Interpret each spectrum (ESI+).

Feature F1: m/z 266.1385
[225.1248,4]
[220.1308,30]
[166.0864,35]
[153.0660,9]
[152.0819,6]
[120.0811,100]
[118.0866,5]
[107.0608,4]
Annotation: Composition C14H20NO4+; not identified further. It comes off at 4.7 min.
Peak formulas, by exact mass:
- 118.0866 = C5H12NO2+
- 120.0811 = C8H10N+
- 166.0864 = C9H12NO2+

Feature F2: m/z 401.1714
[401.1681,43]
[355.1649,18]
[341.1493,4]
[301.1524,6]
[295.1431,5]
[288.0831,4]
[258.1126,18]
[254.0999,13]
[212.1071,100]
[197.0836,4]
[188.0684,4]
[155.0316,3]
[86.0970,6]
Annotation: Formula C21H24N2O6 ([M+H]+), rings plus double bonds: 11. No structure assigned. It comes off at 4.8 min.
Peak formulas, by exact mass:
- 86.0970 = C5H12N+
- 212.1071 = C14H14NO+
- 258.1126 = C15H16NO3+
- 295.1431 = C18H19N2O2+
- 341.1493 = C19H21N2O4+ (loss of C2H4O2)
- 355.1649 = C20H23N2O4+ (loss of CH2O2)
- 401.1681 = precursor

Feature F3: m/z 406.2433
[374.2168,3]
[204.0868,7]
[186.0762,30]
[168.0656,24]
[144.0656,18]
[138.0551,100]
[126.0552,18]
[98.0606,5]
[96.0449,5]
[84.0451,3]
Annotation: Ion C19H36NO8+, likely [M+H]+ of C19H35NO8; structure open. It comes off at 4.8 min.
Peak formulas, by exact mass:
- 96.0449 = C5H6NO+
- 98.0606 = C5H8NO+
- 126.0552 = C6H8NO2+
- 138.0551 = C7H8NO2+
- 144.0656 = C6H10NO3+
- 168.0656 = C8H10NO3+
- 186.0762 = C8H12NO4+
- 204.0868 = C8H14NO5+

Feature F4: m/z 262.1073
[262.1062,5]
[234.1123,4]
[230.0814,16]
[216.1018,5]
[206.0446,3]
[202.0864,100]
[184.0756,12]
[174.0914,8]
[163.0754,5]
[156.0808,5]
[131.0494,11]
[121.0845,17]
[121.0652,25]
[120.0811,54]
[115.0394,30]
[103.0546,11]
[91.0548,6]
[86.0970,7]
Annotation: Composition C14H16NO4+; not identified further. It comes off at 4.9 min.
Peak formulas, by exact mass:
- 91.0548 = C7H7+
- 103.0546 = C8H7+
- 115.0394 = C5H7O3+
- 120.0811 = C8H10N+
- 121.0652 = C8H9O+
- 131.0494 = C9H7O+
- 156.0808 = C11H10N+
- 163.0754 = C10H11O2+ (loss of C4H5NO2)
- 174.0914 = C11H12NO+ (loss of C3H4O3)
- 184.0756 = C12H10NO+ (loss of C2H6O3)
- 202.0864 = C12H12NO2+ (loss of C2H4O2)
- 216.1018 = C13H14NO2+ (loss of CH2O2)
- 230.0814 = C13H12NO3+ (loss of CH4O)
- 262.1062 = precursor

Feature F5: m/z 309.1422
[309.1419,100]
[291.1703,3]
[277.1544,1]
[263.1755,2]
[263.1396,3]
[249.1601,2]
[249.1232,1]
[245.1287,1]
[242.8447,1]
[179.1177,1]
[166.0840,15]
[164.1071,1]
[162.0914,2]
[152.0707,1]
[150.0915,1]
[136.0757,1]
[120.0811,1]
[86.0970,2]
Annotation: Composition C13H22N2NaO5+; not identified further. Another ion of the same compound would help confirm this. It comes off at 5.0 min.
Peak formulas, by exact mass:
- 86.0970 = C5H12N+
- 120.0811 = C8H10N+
- 136.0757 = C8H10NO+
- 150.0915 = C9H12NO+
- 152.0707 = C8H10NO2+
- 162.0914 = C10H12NO+
- 164.1071 = C10H14NO+
- 166.0840 = C7H13NNaO2+
- 179.1177 = C10H15N2O+
- 249.1232 = C13H17N2O3+ (loss of H5NaO2)
- 309.1419 = precursor

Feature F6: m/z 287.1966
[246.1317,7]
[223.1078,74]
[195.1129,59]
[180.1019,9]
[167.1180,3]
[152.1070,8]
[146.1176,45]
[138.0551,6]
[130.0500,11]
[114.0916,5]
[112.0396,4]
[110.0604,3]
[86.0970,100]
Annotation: Ion C14H27N2O4+, likely [M+H]+ of C14H26N2O4; structure open. It comes off at 5.0 min.
Peak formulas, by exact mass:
- 86.0970 = C5H12N+
- 112.0396 = C5H6NO2+
- 114.0916 = C6H12NO+
- 130.0500 = C5H8NO3+
- 138.0551 = C7H8NO2+
- 146.1176 = C7H16NO2+
- 152.1070 = C9H14NO+

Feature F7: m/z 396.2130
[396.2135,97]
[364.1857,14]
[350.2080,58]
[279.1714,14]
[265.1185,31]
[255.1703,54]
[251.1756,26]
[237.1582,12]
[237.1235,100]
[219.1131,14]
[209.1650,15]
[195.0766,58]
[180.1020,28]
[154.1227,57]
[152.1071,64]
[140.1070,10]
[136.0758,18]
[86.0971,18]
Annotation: Ion C19H30N3O6+, likely [M+H]+ of C19H29N3O6; structure open. It comes off at 5.0 min.
Peak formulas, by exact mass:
- 86.0971 = C5H12N+
- 136.0758 = C8H10NO+
- 140.1070 = C8H14NO+
- 152.1071 = C9H14NO+
- 154.1227 = C9H16NO+
- 180.1020 = C10H14NO2+
- 195.0766 = C9H11N2O3+
- 209.1650 = C12H21N2O+
- 219.1131 = C12H15N2O2+
- 237.1235 = C12H17N2O3+
- 251.1756 = C14H23N2O2+
- 255.1703 = C13H23N2O3+
- 265.1185 = C13H17N2O4+
- 279.1714 = C15H23N2O3+
- 350.2080 = C18H28N3O4+ (loss of CH2O2)
- 364.1857 = C18H26N3O5+ (loss of CH4O)
- 396.2135 = precursor

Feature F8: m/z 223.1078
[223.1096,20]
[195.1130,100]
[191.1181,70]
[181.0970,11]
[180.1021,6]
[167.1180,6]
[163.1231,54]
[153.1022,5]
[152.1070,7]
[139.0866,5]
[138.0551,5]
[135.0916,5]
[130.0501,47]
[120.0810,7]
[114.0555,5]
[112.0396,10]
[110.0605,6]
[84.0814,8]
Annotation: Best ion formula, uncertain: C11H15N2O3+. It comes off at 5.1 min.
Peak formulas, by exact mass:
- 84.0814 = C5H10N+
- 110.0605 = C6H8NO+
- 112.0396 = C5H6NO2+
- 114.0555 = C5H8NO2+
- 120.0810 = C8H10N+
- 130.0501 = C5H8NO3+ (loss of C6H7N)
- 135.0916 = C8H11N2+ (loss of C3H4O3)
- 138.0551 = C7H8NO2+ (loss of C4H7NO)
- 139.0866 = C7H11N2O+ (loss of C4H4O2)
- 152.1070 = C9H14NO+ (loss of C2HNO2)
- 153.1022 = C8H13N2O+ (loss of C3H2O2)
- 167.1180 = C9H15N2O+ (loss of C2O2)
- 180.1021 = C10H14NO2+ (loss of HNCO)
- 181.0970 = C9H13N2O2+ (loss of C2H2O)
- 195.1130 = C10H15N2O2+ (loss of CO)
- 223.1096 = precursor

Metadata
Sample origin: Alteromonas
MS platform: Q Exactive
Preparation in this study: Culture extracts, PPL solid-phase extraction, with or without acidification to pH 2; Q Exactive DDA-MS/MS, native ESI with or without post-column iron addition.
This injection: method: native ESI with post-column iron addition; genotype: wild type; medium: iron-supplemented medium; extract: PPL SPE, acidified to pH 2
Study: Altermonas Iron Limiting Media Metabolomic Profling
